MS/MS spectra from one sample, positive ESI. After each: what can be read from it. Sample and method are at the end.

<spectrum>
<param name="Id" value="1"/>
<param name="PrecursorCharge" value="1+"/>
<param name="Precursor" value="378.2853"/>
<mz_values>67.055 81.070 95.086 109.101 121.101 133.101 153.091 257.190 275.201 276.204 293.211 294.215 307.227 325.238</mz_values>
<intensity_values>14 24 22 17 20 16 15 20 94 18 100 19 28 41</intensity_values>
<annotation>"C5H7+" "C6H9+" "C7H11+" "C8H13+" "" "C10H13+" "C9H13O2+" "" "C18H27O2+" "" "C18H29O3+ (loss of CH11NO3)" "" "C19H31O3+ (loss of H9NO3)" "C19H33O4+ (loss of 2 H2O + NH3)"</annotation>
</spectrum>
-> C19H40NO6+; most likely C19H36O6 as [M+NH4]+. No structure assigned. Likely class: Fatty Acyls. Confidence 0.99. RT = 249 s

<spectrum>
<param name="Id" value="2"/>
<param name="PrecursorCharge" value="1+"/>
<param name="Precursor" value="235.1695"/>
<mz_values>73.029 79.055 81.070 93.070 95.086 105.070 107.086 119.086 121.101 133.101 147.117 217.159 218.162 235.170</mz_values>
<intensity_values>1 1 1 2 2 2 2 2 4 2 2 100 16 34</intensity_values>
<annotation>"" "" "" "" "" "" "" "" "" "" "" "C15H21O+ (loss of H2O)" "" "precursor"</annotation>
</spectrum>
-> Ion formula C15H23O2+; adduct and structure open. Confidence 1.00. RT = 249 s

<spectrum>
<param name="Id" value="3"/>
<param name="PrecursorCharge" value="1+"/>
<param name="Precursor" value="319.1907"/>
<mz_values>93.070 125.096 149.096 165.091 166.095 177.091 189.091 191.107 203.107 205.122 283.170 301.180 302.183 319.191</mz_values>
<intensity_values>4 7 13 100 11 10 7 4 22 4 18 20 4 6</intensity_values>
<annotation>"C7H9+" "C8H13O+" "C10H13O+" "C10H13O2+" "" "C11H13O2+" "C12H13O2+" "C12H15O2+" "C13H15O2+" "C13H17O2+" "C19H23O2+ (loss of 2 H2O)" "C19H25O3+ (loss of H2O)" "" "precursor"</annotation>
</spectrum>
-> Ion formula C19H27O4+; adduct and structure open. Confidence 1.00. RT = 249 s

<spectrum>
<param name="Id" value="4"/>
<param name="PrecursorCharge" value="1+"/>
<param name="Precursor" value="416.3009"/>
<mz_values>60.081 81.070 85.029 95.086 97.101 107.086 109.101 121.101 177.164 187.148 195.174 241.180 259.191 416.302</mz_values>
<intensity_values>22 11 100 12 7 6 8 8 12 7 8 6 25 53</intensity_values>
<annotation>"C3H10N+" "C6H9+" "C4H5O2+" "C7H11+" "C7H13+" "C8H11+" "C8H13+" "" "C13H21+" "C14H19+" "C13H23O+" "C14H25O3+" "C14H27O4+" "precursor"</annotation>
</spectrum>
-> Level 3: CAR 15:1;O2 | C22H41NO6 | [M+H]+. RT = 250 s

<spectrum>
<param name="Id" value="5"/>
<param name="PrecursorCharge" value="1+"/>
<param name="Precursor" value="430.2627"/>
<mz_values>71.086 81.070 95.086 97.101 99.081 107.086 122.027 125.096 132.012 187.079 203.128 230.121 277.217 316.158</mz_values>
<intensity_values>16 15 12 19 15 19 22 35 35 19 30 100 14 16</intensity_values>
<annotation>"C5H11+" "C6H9+" "C7H11+" "C7H13+" "C6H11O+" "C8H11+" "C3H8NO2S+" "C8H13O+" "C4H6NO2S+" "C9H15O2S+" "C10H19O4+" "C11H20NO2S+" "C18H29O2+" "C15H26NO4S+"</annotation>
</spectrum>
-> Precursor ion composition C22H40NO5S+; no structure assigned. RT = 251 s

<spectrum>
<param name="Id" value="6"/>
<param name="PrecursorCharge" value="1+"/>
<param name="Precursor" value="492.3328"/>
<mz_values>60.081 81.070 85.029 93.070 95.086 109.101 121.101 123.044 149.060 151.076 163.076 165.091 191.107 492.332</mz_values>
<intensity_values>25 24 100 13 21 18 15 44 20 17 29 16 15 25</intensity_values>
<annotation>"C3H10N+" "C6H9+" "C4H5O2+" "C7H9+" "C7H11+" "C8H13+" "" "C7H7O2+" "C9H9O2+" "C9H11O2+" "C10H11O2+" "C10H13O2+" "C12H15O2+" "precursor"</annotation>
</spectrum>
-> C28H46NO6+; most likely C28H45NO6 as [M+H]+. No structure assigned. Likely class: Fatty Acyls. Confidence 0.85. RT = 252 s.
Possible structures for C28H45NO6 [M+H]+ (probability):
- 0.18 C[N+](C)(C)CC(CC(=O)[O-])OC(=O)CCCCCC=CCCCCCCCc1cc(O)cc(O)c1 (in silico)
- 0.82 none of these

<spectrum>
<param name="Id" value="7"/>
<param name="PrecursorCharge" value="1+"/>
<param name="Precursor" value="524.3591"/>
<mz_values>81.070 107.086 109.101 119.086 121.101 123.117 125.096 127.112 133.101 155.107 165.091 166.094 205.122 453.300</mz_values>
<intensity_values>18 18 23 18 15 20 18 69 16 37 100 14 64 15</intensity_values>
<annotation>"C6H9+" "C8H11+" "C8H13+" "C9H11+" "" "C9H15+" "C8H13O+" "C8H15O+" "C10H13+" "C9H15O2+" "C10H13O2+" "" "C13H17O2+" "C29H41O4+ (loss of H9NO3)"</annotation>
</spectrum>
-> C29H50NO7+; most likely C29H46O7 as [M+NH4]+. No structure assigned. Likely class: Prenol lipids. Confidence 0.99. RT = 252 s

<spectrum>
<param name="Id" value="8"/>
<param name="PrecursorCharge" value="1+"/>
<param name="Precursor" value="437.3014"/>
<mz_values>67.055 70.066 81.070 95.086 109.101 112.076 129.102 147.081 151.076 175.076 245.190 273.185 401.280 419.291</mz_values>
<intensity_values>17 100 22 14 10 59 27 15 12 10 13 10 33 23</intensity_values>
<annotation>"C5H7+" "C4H8N+" "C6H9+" "C7H11+" "C8H13+" "C6H10NO+" "C6H13N2O+" "C10H11O+" "C9H11O2+" "C11H11O2+" "C17H25O+" "C18H25O2+" "C24H37N2O3+ (loss of 2 H2O)" "C24H39N2O4+ (loss of H2O)"</annotation>
</spectrum>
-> Best ion formula, uncertain: C24H41N2O5+. Confidence 0.64. RT = 253 s

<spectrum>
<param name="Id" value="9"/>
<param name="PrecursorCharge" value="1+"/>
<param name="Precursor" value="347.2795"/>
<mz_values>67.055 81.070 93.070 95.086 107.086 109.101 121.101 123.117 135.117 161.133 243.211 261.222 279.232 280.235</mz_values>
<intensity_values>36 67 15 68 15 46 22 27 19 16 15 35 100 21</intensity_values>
<annotation>"C5H7+" "C6H9+" "C7H9+" "C7H11+" "C8H11+" "C8H13+" "" "C9H15+" "C10H15+" "C12H17+" "C18H27+" "C18H29O+ (loss of CH10O4)" "C18H31O2+ (loss of CH8O3)" ""</annotation>
</spectrum>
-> C19H39O5+; most likely C19H38O5 as [M+H]+. No structure assigned. Likely class: Fatty Acyls. Confidence 0.99. RT = 254 s.
Possible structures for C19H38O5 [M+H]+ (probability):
- 0.04 methyl 9,10,18-trihydroxyoctadecanoate, COC(=O)CCCCCCCC(O)C(O)CCCCCCCCO
- 0.04 9,18-dihydroxy-10-methoxyoctadecanoic acid, COC(CCCCCCCCO)C(O)CCCCCCCC(=O)O
- 0.04 10,18-dihydroxy-9-methoxyoctadecanoic acid, COC(CCCCCCCC(=O)O)C(O)CCCCCCCCO
- 0.88 none of these

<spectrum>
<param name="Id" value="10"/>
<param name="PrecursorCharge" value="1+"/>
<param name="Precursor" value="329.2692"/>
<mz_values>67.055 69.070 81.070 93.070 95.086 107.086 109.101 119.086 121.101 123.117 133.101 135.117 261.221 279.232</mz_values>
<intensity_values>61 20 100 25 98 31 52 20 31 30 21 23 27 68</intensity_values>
<annotation>"C5H7+" "C5H9+" "C6H9+" "C7H9+" "C7H11+" "C8H11+" "C8H13+" "C9H11+" "" "C9H15+" "C10H13+" "C10H15+" "C18H29O+ (loss of CH8O3)" "C18H31O2+ (loss of CH6O2)"</annotation>
</spectrum>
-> Level 3: related to FA 18:1;O2, with +CH2 (+14.0157 Da). (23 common, 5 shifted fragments) Likely C19H36O4, observed as [M+H]+. The scaffold is a hypothesis. RT = 254 s

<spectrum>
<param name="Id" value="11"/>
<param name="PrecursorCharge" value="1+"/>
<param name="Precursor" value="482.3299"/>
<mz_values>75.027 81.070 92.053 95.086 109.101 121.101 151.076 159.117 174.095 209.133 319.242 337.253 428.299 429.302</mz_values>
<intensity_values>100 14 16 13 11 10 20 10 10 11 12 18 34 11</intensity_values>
<annotation>"C3H7S+" "C6H9+" "C3H10NS+" "C7H11+" "C8H13+" "" "C9H11O2+" "C12H15+" "C8H16NOS+" "C16H17+" "C24H31+" "C24H33O+" "C27H42NOS+ (loss of 3 H2O)" ""</annotation>
</spectrum>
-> C27H48NO4S+; most likely C27H47NO4S as [M+H]+. No structure assigned. Likely class: Steroids and steroid derivatives. Confidence 0.95. RT = 256 s.
Possible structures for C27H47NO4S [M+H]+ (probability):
- 0.45 CSCCNC(=O)CCC(C)C1CCC2C3C(O)CC4CC(O)CCC4(C)C3CC(O)C12C
- 0.14 CSCCNC(=O)CCC(C)C1CCC2C3C(O)C(O)C4CC(O)CCC4(C)C3CCC12C
- 0.03 CSCCNC(=O)CCC(C)C1C(O)CC2C3C(O)CC4CC(O)CCC4(C)C3CCC21C (in silico)
- 0.38 none of these

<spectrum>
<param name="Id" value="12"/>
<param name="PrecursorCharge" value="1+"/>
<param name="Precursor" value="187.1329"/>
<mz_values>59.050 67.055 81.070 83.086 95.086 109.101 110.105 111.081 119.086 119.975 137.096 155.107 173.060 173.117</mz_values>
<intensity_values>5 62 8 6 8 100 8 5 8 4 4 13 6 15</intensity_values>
<annotation>"C3H7O+" "C5H7+" "C6H9+" "C6H11+" "C7H11+ (loss of C3H8O3)" "C8H13+ (loss of C2H6O3)" "" "C7H11O+ (loss of C3H8O2)" "C9H11+ (loss of CH8O3)" "" "C9H13O+ (loss of CH6O2)" "C9H15O2+ (loss of CH4O)" "" "C9H17O3+ (loss of CH2)"</annotation>
</spectrum>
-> C10H19O3+; most likely C10H18O3 as [M+H]+. No structure assigned. Confidence 0.98. RT = 256 s.
Possible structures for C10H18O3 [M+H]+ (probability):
- 0.17 Methyl 9-oxononanoate, COC(=O)CCCCCCCC=O
- 0.83 none of these

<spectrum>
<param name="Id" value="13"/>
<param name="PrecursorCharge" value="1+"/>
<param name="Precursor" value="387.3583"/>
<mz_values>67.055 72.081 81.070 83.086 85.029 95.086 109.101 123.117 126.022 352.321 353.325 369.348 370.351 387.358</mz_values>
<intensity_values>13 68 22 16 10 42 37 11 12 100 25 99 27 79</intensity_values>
<annotation>"C5H7+" "C4H10N+" "C6H9+" "C6H11+" "C4H5O2+" "C7H11+" "C8H13+" "C9H15+" "" "C22H42NO2+ (loss of H2O + NH3)" "" "C22H45N2O2+ (loss of H2O)" "" "precursor"</annotation>
</spectrum>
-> C22H47N2O3+; most likely C22H46N2O3 as [M+H]+. No structure assigned. Confidence 0.92. RT = 257 s

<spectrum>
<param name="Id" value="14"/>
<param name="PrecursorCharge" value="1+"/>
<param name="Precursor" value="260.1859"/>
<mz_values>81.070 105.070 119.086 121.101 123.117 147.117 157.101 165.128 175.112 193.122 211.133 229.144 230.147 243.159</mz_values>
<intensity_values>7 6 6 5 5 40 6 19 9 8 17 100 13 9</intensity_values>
<annotation>"C6H9+" "C8H9+" "C9H11+" "" "C9H15+" "C11H15+" "C12H13+" "C11H17O+ (loss of C2H9NO3)" "C12H15O+ (loss of CH11NO3)" "C12H17O2+ (loss of CH9NO2)" "C12H19O3+ (loss of CH7NO)" "C12H21O4+ (loss of CH5N)" "" "C13H23O4+ (loss of NH3)"</annotation>
</spectrum>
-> Ion formula C13H26NO4+; adduct and structure open. Confidence 1.00. RT = 257 s

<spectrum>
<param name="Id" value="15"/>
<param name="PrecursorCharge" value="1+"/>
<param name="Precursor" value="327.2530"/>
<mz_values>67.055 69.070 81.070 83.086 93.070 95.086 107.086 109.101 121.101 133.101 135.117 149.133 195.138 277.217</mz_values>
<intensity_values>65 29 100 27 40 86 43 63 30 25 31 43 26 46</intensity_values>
<annotation>"C5H7+" "C5H9+" "C6H9+" "C6H11+" "C7H9+" "C7H11+" "C8H11+" "C8H13+" "" "C10H13+" "C10H15+" "C11H17+" "C12H19O2+" "C18H29O2+ (loss of CH6O2)"</annotation>
</spectrum>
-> C19H35O4+; most likely C19H34O4 as [M+H]+. No structure assigned. Confidence 0.80. RT = 257 s

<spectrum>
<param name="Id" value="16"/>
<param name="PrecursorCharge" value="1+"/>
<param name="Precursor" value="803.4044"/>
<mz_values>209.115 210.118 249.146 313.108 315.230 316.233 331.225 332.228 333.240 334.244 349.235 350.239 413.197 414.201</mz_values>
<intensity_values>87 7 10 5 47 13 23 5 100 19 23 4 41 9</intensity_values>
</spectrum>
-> Unassigned. RT = 258 s

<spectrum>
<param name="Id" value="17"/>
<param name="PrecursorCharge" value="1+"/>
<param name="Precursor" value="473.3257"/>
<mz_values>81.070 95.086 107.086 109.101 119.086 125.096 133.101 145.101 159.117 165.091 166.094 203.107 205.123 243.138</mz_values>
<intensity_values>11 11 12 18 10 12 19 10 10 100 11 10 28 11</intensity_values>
<annotation>"C6H9+" "C7H11+" "C8H11+" "C8H13+" "C9H11+" "C8H13O+" "C10H13+" "C11H13+" "C12H15+" "C10H13O2+" "" "C13H15O2+" "C13H17O2+" "C16H19O2+"</annotation>
</spectrum>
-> Ion formula C29H45O5+; adduct and structure open. Likely class: Prenol lipids. Confidence 1.00. RT = 260 s.
Possible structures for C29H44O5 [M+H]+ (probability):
- 0.05 COc1cc(C)c(OC)c(CC=C(C)CC(O)C=C(C)CCCC(C)C(=O)CC2OC2(C)C)c1
- 0.04 COc1cc(C)c(OC)c(CC=C(C)CC(=O)C=C(C)CCCC(C)C(=O)CCC(C)(C)O)c1
- 0.04 COc1cc(C)c(OC)c(CC=C(C)CC(O)C=C(C)CCC=C(C)C2CC(O)C(C)(C)O2)c1
- 0.03 COc1cc(C)c(OC)c(CC=C(C)CC(=O)CC2(C)CCCC2(C)C(=O)CCC(C)(C)O)c1
- 0.03 COc1cc(C)c(OC)c(CC=C(C)CC(=O)C=C(C)CCC=C(C)CCC(O)C(C)(C)O)c1
- 0.81 none of these

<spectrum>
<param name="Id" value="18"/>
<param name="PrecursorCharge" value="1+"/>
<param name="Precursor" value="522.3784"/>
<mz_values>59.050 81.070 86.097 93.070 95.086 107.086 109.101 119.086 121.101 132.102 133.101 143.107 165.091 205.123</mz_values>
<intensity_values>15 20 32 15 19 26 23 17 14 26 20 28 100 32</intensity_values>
<annotation>"C3H7O+" "C6H9+" "" "C7H9+" "C7H11+" "C8H11+" "C8H13+" "C9H11+" "" "" "C10H13+" "C8H15O2+" "C10H13O2+" "C13H17O2+"</annotation>
</spectrum>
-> Ion formula C30H52NO6+; adduct and structure open. Confidence 0.93. RT = 260 s

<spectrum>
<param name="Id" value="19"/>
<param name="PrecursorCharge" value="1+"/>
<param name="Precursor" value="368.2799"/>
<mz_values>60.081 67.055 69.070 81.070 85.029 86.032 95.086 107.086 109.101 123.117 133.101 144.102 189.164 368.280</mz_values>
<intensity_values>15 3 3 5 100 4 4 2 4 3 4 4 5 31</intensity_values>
<annotation>"C3H10N+" "" "" "C6H9+" "C4H5O2+" "" "C7H11+" "" "" "" "" "" "C14H21+" "precursor"</annotation>
</spectrum>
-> Fragments are those of a acylcarnitine. Mass fits CAR 14:2, C21H37NO4, as [M+H]+. RT = 260 s

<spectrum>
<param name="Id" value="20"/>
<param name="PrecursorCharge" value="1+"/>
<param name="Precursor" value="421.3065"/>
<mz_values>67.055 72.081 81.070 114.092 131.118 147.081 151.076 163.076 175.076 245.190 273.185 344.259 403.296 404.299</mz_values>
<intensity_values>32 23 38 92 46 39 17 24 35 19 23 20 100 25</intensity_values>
<annotation>"C5H7+" "C4H10N+" "C6H9+" "C6H12NO+" "C6H15N2O+" "C10H11O+" "C9H11O2+" "C10H11O2+" "C11H11O2+" "C17H25O+" "C18H25O2+" "C22H34NO2+ (loss of C2H7NO2)" "C24H39N2O3+ (loss of H2O)" ""</annotation>
</spectrum>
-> C24H41N2O4+; most likely C24H40N2O4 as [M+H]+. No structure assigned. Confidence 0.83. RT = 261 s

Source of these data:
Species: Mus musculus
Instrument: Q Exactive
Material: feces
Method: C18 positive mode DDA Q Exactive
Study: Maternal Infant Mouse Antibiotics
